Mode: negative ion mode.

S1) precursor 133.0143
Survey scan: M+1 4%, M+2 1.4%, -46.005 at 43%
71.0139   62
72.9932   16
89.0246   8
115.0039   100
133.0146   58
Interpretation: Ion formula C4H5O5-; adduct and structure open. Eluted at 4.9 min. Energy setting: 40.
Assigned peaks: 133.0146: C4H5O5- precursor; 115.0039: C4H3O4-; 89.0246: C3H5O3-; 72.9932: C2HO3-; 71.0139: C3H3O2-

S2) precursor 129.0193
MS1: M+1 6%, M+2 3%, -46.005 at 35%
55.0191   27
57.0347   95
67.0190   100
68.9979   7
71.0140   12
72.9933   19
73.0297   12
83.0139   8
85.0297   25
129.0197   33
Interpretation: Ion formula C5H5O4-; adduct and structure open. Eluted at 4.9 min. Energy setting: 50.
Assigned peaks: 129.0197: C5H5O4- precursor; 85.0297: C4H5O2-; 83.0139: C4H3O2-; 73.0297: C3H5O2-; 72.9933: C2HO3-; 71.0140: C3H3O2-; 68.9979: C3HO2-; 67.0190: C4H3O-; 57.0347: C3H5O-; 55.0191: C3H3O-

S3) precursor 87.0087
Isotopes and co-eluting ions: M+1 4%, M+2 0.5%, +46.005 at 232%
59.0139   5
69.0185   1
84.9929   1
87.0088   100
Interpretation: Ion C3H3O3-, likely [M-H]- of C3H4O3; structure open. Eluted at 4.9 min. Energy setting: 20.
Chance of each structure for C3H4O3 [M-H]-: Pyruvic acid, CC(=O)C(=O)O 0.22; 3-hydroxy-3-methyloxiran-2-one, CC1(O)OC1=O 0.04; none of these 0.74
Assigned peaks: 87.0088: C3H3O3- precursor; 59.0139: C2H3O2-

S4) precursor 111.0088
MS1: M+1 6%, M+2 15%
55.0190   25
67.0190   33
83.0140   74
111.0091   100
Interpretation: Ion C5H3O3-, likely [M-H]- of C5H4O3; structure open. Eluted at 4.9 min. Energy setting: 30.
Chance of each structure for C5H4O3 [M-H]-: 3-hydroxycyclopent-3-ene-1,2-dione, O=C1CC=C(O)C1=O 0.18; 4-hydroxyfuran-2-carbaldehyde, O=Cc1cc(O)co1 0.15; 2-hydroxyfuran-3-carbaldehyde, O=Cc1ccoc1O 0.09; 3-hydroxy-2H-pyran-2-one, O=c1occcc1O 0.06; 3-hydroxyfuran-2-carbaldehyde, O=Cc1occc1O 0.05; none of these 0.47
Assigned peaks: 111.0091: C5H3O3- precursor; 83.0140: C4H3O2-; 67.0190: C4H3O-; 55.0190: C3H3O-

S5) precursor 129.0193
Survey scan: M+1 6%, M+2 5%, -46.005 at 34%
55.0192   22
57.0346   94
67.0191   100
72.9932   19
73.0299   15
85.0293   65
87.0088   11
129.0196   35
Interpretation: Ion formula C5H5O4-; adduct and structure open. Eluted at 5.0 min. Energy setting: 50.
Assigned peaks: 129.0196: C5H5O4- precursor; 87.0088: C3H3O3-; 85.0293: C4H5O2-; 73.0299: C3H5O2-; 72.9932: C2HO3-; 67.0191: C4H3O-; 57.0346: C3H5O-; 55.0192: C3H3O-

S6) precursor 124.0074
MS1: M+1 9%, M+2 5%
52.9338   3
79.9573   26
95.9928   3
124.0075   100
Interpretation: Ion C2H6NO3S-, likely [M-H]- of C2H7NO3S; structure open. Eluted at 4.9 min. Energy setting: 30.
Chance of each structure for C2H7NO3S [M-H]-: Taurine, NCCS(=O)(=O)O 0.49; dimethylsulfamic acid, CN(C)S(=O)(=O)O 0.04; ethylsulfamic acid, CCNS(=O)(=O)O 0.03; none of these 0.44

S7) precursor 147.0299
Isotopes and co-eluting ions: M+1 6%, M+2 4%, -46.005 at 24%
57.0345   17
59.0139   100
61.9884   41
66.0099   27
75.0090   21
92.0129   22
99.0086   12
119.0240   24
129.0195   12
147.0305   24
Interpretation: Ion formula C5H7O5-; adduct and structure open. Eluted at 4.9 min. Energy setting: 40.
Assigned peaks: 147.0305: C5H7O5- precursor; 129.0195: C5H5O4-; 99.0086: C4H3O3-; 75.0090: C2H3O3-; 59.0139: C2H3O2-; 57.0345: C3H5O-

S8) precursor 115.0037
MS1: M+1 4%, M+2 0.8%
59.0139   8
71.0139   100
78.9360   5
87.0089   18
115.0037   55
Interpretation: Ion C4H3O4-, likely [M-H]- of C4H4O4; structure open. Eluted at 5.0 min. Energy setting: 10.
Chance of each structure for C4H4O4 [M-H]-: Fumaric acid, O=C(O)C=CC(=O)O 0.31; 3-hydroxy-4-oxobut-2-enoic acid, O=CC(O)=CC(=O)O 0.11; none of these 0.58
Assigned peaks: 115.0037: C4H3O4- precursor; 87.0089: C3H3O3-; 71.0139: C3H3O2-; 59.0139: C2H3O2-

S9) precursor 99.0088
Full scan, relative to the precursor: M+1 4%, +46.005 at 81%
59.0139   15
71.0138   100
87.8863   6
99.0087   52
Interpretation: Ion formula C4H3O3-; adduct and structure open. May be an in-source fragment. Eluted at 4.9 min. Energy setting: 40.
Assigned peaks: 99.0087: C4H3O3- precursor; 71.0138: C3H3O2-

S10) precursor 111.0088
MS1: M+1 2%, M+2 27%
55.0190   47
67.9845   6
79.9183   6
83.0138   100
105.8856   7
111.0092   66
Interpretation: Ion C5H3O3-, likely [M-H]- of C5H4O3; structure open. Eluted at 4.9 min. Energy setting: 30.
Chance of each structure for C5H4O3 [M-H]-: 3-hydroxy-2H-pyran-2-one, O=c1occcc1O 0.35; 3-Hydroxy-4H-pyran-4-one, O=c1ccocc1O 0.08; 5-hydroxyfuran-2-carbaldehyde, O=Cc1ccc(O)o1 0.03; none of these 0.54
Assigned peaks: 111.0092: C5H3O3- precursor; 83.0138: C4H3O2-; 55.0190: C3H3O-

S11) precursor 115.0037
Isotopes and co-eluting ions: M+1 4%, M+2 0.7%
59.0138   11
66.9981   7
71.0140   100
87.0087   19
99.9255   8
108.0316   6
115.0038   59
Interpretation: Ion formula C4H3O4-; adduct and structure open. Eluted at 4.9 min. Energy setting: 10.
Assigned peaks: 115.0038: C4H3O4- precursor; 87.0087: C3H3O3-; 71.0140: C3H3O2-; 59.0138: C2H3O2-

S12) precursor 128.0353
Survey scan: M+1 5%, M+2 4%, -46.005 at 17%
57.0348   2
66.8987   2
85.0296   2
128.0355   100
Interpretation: Ion formula C5H6NO3-; adduct and structure open. Eluted at 4.9 min. Energy setting: 20.
Assigned peaks: 128.0355: C5H6NO3- precursor; 85.0296: C4H5O2-; 57.0348: C3H5O-

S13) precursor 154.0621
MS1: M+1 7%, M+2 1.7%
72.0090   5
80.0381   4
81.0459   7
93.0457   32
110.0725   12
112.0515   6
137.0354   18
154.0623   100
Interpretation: Neutral formula C6H9N3O2 ([M-H]-); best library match histidine, SMILES NC(Cc1cnc[nH]1)C(=O)O. No standard was run, so an isomer is possible. Eluted at 4.9 min. Energy setting: 30.
Assigned peaks: 154.0623: C6H8N3O2- precursor; 137.0354: C6H5N2O2-; 110.0725: C5H8N3-; 93.0457: C5H5N2-; 81.0459: C4H5N2- (piece *Cc1cnc[nH]1); 80.0381: C4H4N2-•

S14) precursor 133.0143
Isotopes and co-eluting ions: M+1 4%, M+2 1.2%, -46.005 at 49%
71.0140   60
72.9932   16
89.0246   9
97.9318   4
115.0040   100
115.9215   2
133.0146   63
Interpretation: Ion formula C4H5O5-; adduct and structure open. Class: Hydroxy acids and derivatives. Eluted at 5.0 min. Energy setting: 40.
Assigned peaks: 133.0146: C4H5O5- precursor; 115.0040: C4H3O4-; 89.0246: C3H5O3-; 72.9932: C2HO3-; 71.0140: C3H3O2-

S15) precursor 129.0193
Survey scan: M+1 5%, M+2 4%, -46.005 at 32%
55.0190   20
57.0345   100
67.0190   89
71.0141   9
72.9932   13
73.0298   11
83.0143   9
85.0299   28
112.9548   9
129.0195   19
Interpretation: Ion formula C5H5O4-; adduct and structure open. Eluted at 4.9 min. Energy setting: 50.
Assigned peaks: 129.0195: C5H5O4- precursor; 85.0299: C4H5O2-; 83.0143: C4H3O2-; 73.0298: C3H5O2-; 72.9932: C2HO3-; 71.0141: C3H3O2-; 67.0190: C4H3O-; 57.0345: C3H5O-; 55.0190: C3H3O-

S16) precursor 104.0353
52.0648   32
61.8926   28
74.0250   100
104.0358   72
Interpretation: Ion C3H6NO3-, likely [M-H]- of C3H7NO3; structure open. Eluted at 5.0 min. Energy setting: 50.
Chance of each structure for C3H7NO3 [M-H]-: SERINE, NC(CO)C(=O)O 0.37; none of these 0.63
Assigned peaks: 104.0358: C3H6NO3- precursor; 74.0250: C2H4NO2-

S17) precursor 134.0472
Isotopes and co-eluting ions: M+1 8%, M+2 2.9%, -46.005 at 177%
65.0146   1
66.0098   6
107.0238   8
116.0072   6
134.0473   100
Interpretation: Ion formula C5H4N5-; adduct and structure open. Eluted at 4.8 min. Energy setting: 10.
Assigned peaks: 134.0473: C5H4N5- precursor; 65.0146: C3HN2-

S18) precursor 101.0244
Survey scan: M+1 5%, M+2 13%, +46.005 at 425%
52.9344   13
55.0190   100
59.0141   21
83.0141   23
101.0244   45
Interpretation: Ion formula C4H5O3-; adduct and structure open. Eluted at 5.0 min. Energy setting: 40.
Assigned peaks: 101.0244: C4H5O3- precursor; 83.0141: C4H3O2-; 59.0141: C2H3O2-; 55.0190: C3H3O-

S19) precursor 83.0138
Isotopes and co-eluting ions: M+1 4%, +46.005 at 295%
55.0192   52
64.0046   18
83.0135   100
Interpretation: Ion formula C4H3O2-; adduct and structure open. May be an in-source fragment. Eluted at 4.9 min. Energy setting: 40.
Assigned peaks: 83.0135: C4H3O2- precursor; 55.0192: C3H3O-

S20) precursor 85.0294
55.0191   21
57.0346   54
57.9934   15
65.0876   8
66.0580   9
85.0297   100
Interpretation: Ion formula C4H5O2-; adduct and structure open. May be an in-source fragment. Eluted at 4.9 min. Energy setting: 10.
Assigned peaks: 85.0297: C4H5O2- precursor; 57.0346: C3H5O-; 55.0191: C3H3O-

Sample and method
Acquired on: Thermo Orbitrap Exploris 120
Sample: run type: pooled QC; material: Colon; chromatography: HILIC; Premier ZHILIC column (2.1 × 100 mm, 1.7 μm)
Dataset: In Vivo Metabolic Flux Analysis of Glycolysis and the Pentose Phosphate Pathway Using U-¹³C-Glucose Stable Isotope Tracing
